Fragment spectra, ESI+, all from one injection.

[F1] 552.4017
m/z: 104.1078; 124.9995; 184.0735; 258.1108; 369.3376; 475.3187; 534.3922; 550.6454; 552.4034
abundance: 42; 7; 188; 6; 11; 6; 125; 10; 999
ann: C5H14NO+; -; C5H15NO4P+; -; C23H45O3+; -; C28H57NO6P+ (H2O lost); -; C28H59NO7P+ precursor
-> [M+H]+ of LPC 20:0, C28H58NO7P (rule-based lipid annotation). Elutes at 197 s.

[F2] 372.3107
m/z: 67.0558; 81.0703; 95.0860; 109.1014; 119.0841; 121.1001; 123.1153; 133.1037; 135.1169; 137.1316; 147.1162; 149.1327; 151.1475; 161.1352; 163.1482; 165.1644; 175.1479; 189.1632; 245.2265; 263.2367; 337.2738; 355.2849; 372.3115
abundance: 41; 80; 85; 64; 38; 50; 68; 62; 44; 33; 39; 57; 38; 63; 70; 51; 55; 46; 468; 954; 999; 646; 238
ann: -; C6H9+; C7H11+; C8H13+; -; C9H13+; -; -; C10H15+; -; -; C11H17+; -; -; C12H19+; C12H21+; C13H19+; C14H21+; C18H29+; C18H31O+; C21H37O3+ (H2O + NH3 lost); C21H39O4+ (NH3 lost); C21H42NO4+ precursor
-> Ion formula C21H42NO4+; adduct and structure open. Likely class: Fatty Acyls. Estimated probability 1.00. Elutes at 130 s.

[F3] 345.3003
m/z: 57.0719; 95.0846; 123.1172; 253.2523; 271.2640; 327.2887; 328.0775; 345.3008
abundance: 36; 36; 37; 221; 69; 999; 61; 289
ann: -; -; -; C17H33O+ (C3H8O3 lost); C17H35O2+ (C3H6O2 lost); C20H39O3+ (H2O lost); -; C20H41O4+ precursor
-> Ion formula C20H41O4+; adduct and structure open. Likely class: Glycerolipids. Estimated probability 1.00. Elutes at 191 s.

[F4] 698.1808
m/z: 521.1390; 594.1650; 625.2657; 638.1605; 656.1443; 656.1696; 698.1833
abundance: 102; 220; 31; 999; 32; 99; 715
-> Unknown. Elutes at 182 s.

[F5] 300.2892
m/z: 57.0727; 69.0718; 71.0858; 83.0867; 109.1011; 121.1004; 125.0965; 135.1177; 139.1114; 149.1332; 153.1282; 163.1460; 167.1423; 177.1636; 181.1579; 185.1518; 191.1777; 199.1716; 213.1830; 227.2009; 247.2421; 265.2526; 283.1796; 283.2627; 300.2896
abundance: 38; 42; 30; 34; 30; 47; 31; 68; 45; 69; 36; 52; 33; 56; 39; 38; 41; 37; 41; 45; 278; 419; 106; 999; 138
ann: -; -; -; -; -; C9H13+; -; C10H15+; C9H15O+; C11H17+; -; -; -; -; -; -; -; -; -; C14H27O2+ (C4H11N lost); C18H31+ (2 H2O + NH3 lost); C18H33O+ (H2O + NH3 lost); -; C18H35O2+ (NH3 lost); C18H38NO2+ precursor
-> Ion formula C18H38NO2+; adduct and structure open. Estimated probability 1.00. Elutes at 186 s.

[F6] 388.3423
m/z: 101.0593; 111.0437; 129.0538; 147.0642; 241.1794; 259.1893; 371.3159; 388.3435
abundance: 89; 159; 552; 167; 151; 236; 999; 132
ann: C5H9O2+; C6H7O2+; C6H9O3+; C6H11O4+; -; C14H27O4+; C22H43O4+ (NH3 lost); C22H46NO4+ precursor
-> Ion formula C22H46NO4+; adduct and structure open. Likely class: Fatty Acyls. Estimated probability 1.00. Elutes at 207 s.

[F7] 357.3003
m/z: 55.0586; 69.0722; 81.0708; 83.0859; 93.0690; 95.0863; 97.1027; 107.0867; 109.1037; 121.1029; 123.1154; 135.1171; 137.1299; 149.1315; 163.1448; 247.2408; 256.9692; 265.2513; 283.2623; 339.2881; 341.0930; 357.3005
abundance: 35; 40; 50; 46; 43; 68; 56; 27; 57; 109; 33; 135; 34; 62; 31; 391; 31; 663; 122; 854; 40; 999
ann: -; -; C6H9+; C6H11+; C7H9+; C7H11+; -; -; -; -; -; C10H15+; -; C11H17+; -; C18H31+; -; C18H33O+ (C3H8O3 lost); C18H35O2+ (C3H6O2 lost); C21H39O3+ (H2O lost); -; C21H41O4+ precursor
-> C21H40O4, seen as [M+H]+: MG 18:1. (monoacylglycerol). Elutes at 171 s.

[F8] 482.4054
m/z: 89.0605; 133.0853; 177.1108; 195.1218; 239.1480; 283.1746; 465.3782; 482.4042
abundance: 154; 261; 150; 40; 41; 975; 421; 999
ann: -; -; -; C8H19O5+; C10H23O6+; C12H27O7+; C25H53O7+ (NH3 lost); C25H56NO7+ precursor
-> Likely formula C25H52O7 ([M+NH4]+, ion C25H56NO7+). Likely class: Organooxygen compounds. Estimated probability 0.94. Elutes at 128 s.
Candidates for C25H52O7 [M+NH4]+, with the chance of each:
CCCCCCCCCCCCCOCCOCCOCCOCCOCCOCCO, p=0.22
CCCCCCCCCCCC(C)OCCOCCOCCOCCOCCOCCO (in silico), p=0.10
other, p=0.68

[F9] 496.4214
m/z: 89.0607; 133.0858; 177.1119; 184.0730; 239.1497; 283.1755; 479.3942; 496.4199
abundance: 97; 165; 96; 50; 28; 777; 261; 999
ann: -; -; -; -; -; C12H27O7+; C26H55O7+ (NH3 lost); C26H58NO7+ precursor
-> Likely formula C26H54O7 ([M+NH4]+, ion C26H58NO7+). Likely class: Organooxygen compounds. Estimated probability 0.99. Elutes at 148 s.
Candidates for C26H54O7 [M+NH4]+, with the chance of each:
3,6,9,12,15,18-Hexaoxadotriacontan-1-ol, CCCCCCCCCCCCCCOCCOCCOCCOCCOCCOCCO, p=0.30
CCCCCCCCCCCCC(C)OCCOCCOCCOCCOCCOCCO (in silico), p=0.07
other, p=0.63

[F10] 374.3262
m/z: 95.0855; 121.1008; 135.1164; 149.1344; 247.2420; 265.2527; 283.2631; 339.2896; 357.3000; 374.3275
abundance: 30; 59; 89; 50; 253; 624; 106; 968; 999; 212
ann: -; C9H13+; C10H15+; -; C18H31+; C18H33O+; C18H35O2+ (C3H9NO2 lost); C21H39O3+ (H2O + NH3 lost); C21H41O4+ (NH3 lost); C21H44NO4+ precursor
-> [M+NH4]+ of MG 18:1, C21H40O4. Estimated probability 0.91. Elutes at 173 s.

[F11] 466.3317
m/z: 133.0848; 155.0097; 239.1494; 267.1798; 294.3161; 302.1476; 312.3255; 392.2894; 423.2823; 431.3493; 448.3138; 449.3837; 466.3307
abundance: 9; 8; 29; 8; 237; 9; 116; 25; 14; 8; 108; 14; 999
ann: -; -; -; -; C20H40N+; -; C20H42NO+; C20H43NO4P+ (C3H6O2 lost); -; -; -; -; C23H49NO6P+ precursor
-> Likely formula C23H48NO6P ([M+H]+, ion C23H49NO6P+). Likely class: Glycerophospholipids. Estimated probability 0.97. Elutes at 177 s.

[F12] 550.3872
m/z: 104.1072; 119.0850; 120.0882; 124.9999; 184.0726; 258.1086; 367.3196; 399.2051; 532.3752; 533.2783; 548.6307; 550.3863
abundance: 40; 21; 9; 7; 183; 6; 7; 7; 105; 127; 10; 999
ann: C5H14NO+; C9H11+; -; C2H6O4P+; C5H15NO4P+; -; C23H43O3+; -; C28H55NO6P+ (H2O lost); -; -; C28H57NO7P+ precursor
-> LPC 20:1, C28H56NO7P, [M+H]+; lysophosphatidylcholine by its class-specific fragments. Elutes at 156 s.

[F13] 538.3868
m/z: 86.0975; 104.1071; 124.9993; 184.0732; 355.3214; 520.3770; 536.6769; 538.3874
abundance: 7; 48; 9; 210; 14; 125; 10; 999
ann: -; C5H14NO+; C2H6O4P+; C5H15NO4P+; C22H43O3+; C27H55NO6P+ (H2O lost); -; C27H57NO7P+ precursor
-> Fragments are those of a lysophosphatidylcholine. Mass fits LPC 19:0, C27H56NO7P, as [M+H]+. Branching and the place of the chain on the backbone are not determined. Elutes at 174 s.

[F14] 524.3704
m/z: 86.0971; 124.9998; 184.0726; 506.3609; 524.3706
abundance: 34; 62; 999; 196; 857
ann: C5H12N+; -; C5H15NO4P+; C26H53NO6P+ (H2O lost); C26H55NO7P+ precursor
-> C26H54NO7P, seen as [M+H]+: LPC 18:0. Class: lysophosphatidylcholine. Elutes at 131 s.

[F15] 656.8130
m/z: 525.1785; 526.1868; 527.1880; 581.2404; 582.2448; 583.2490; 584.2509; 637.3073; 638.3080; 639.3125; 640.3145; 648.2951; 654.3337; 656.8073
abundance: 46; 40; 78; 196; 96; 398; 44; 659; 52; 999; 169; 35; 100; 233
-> Unassigned. Elutes at 159 s.

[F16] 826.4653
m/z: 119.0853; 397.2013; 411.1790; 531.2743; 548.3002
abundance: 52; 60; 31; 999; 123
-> Unknown. Elutes at 170 s.

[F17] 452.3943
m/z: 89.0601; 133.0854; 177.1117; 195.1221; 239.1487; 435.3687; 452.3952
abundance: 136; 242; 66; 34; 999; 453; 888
ann: -; -; -; -; C10H23O6+; C24H51O6+ (NH3 lost); C24H54NO6+ precursor
-> Likely formula C24H50O6 ([M+NH4]+, ion C24H54NO6+). Likely class: Organooxygen compounds. Estimated probability 0.98. Elutes at 150 s.
Candidates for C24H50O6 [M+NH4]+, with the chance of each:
CCCCCCCCCCCCCCOCCOCCOCCOCCOCCO, p=0.43
CCCCCCCCCCCCC(C)OCCOCCOCCOCCOCCO (in silico), p=0.05
other, p=0.52

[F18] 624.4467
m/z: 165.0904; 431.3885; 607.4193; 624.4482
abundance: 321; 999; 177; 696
ann: C10H13O2+; C29H51O2+; C35H59O8+ (NH3 lost); C35H62NO8+ precursor
-> Likely formula C35H58O8 ([M+NH4]+, ion C35H62NO8+). Likely class: Prenol lipids. Estimated probability 1.00. Elutes at 194 s.
Candidates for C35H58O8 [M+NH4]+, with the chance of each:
Cc1c(C)c2c(c(C)c1OC1OC(C(=O)O)C(O)C(O)C1O)CCC(C)(CCCC(C)CCCC(C)CCCC(C)C)O2 (in silico), p=0.23
other, p=0.77

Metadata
Species: Mus musculus
Run details: material: plasma; strain: C57BL/6; time: 24 weeks of age; treatment: high-fat diet, diet reversed to control
Project: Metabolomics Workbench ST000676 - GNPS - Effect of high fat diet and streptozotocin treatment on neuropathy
